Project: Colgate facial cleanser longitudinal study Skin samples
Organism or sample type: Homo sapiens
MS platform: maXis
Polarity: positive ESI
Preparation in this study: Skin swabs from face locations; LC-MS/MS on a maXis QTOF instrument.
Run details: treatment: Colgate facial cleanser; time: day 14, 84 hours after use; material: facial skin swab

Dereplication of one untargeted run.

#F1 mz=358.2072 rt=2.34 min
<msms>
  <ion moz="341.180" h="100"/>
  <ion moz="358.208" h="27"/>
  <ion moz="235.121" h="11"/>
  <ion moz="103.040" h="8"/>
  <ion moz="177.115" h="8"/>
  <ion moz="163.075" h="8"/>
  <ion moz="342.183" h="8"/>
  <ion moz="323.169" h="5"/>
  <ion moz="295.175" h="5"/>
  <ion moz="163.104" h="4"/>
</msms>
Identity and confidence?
C15H28N5O5+; most likely C15H27N5O5 as [M+H]+. No structure assigned.
Candidates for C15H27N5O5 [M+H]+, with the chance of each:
0.25 CC(C)=CCN(CC1CCOC1)C(=N[N+](=O)[O-])N(C)CC(N)C(=O)O
0.75 other
Annotated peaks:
103.040 C4H7O3+
163.075 C10H11O2+
295.175 C14H23N4O3+ loss of CH5NO2
323.169 C15H23N4O4+ loss of H2O + NH3
341.180 C15H25N4O5+ loss of NH3
358.208 C15H28N5O5+ (precursor)

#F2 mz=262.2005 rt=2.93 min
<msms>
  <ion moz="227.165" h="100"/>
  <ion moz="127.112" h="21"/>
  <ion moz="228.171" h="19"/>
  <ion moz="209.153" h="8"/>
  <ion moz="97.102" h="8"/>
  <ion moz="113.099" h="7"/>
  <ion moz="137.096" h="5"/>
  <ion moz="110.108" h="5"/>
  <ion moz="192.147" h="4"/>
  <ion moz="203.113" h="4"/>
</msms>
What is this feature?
C13H28NO4+; most likely C13H24O4 as [M+NH4]+. No structure assigned.
Annotated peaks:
97.102 C7H13+
127.112 C8H15O+
137.096 C9H13O+
209.153 C13H21O2+ loss of 2 H2O + NH3
227.165 C13H23O3+ loss of H2O + NH3

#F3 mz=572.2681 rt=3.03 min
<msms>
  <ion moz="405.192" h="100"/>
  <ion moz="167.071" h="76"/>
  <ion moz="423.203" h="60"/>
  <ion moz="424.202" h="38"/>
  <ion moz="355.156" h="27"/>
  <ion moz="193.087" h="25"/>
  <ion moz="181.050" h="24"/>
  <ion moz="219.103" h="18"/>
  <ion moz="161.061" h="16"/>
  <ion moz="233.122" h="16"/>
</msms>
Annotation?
The ion is C27H42NO12+. Likely class: Lignan glycosides.
Annotated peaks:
167.071 C9H11O3+
181.050 C9H9O4+
193.087 C11H13O3+
219.103 C13H15O3+
405.192 C22H29O7+

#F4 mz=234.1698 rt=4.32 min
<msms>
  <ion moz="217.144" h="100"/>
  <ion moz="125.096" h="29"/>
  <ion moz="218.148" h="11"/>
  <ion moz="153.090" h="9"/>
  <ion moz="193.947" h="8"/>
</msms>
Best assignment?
The ion is C11H24NO4+.
Annotated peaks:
125.096 C8H13O+
153.090 C9H13O2+ loss of C2H11NO2
217.144 C11H21O4+ loss of NH3

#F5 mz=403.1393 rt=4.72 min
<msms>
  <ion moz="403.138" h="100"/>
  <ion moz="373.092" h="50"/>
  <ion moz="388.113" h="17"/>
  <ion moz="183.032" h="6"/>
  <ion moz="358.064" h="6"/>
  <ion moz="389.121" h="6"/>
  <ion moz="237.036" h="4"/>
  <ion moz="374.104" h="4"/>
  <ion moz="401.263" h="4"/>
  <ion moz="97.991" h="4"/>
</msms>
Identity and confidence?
C21H23O8+; most likely C21H22O8 as [M+H]+. No structure assigned. Likely class: Flavonoids.
Annotated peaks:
373.092 C19H17O8+ loss of C2H6
389.121 C20H21O8+ loss of CH2
403.138 C21H23O8+ (precursor)
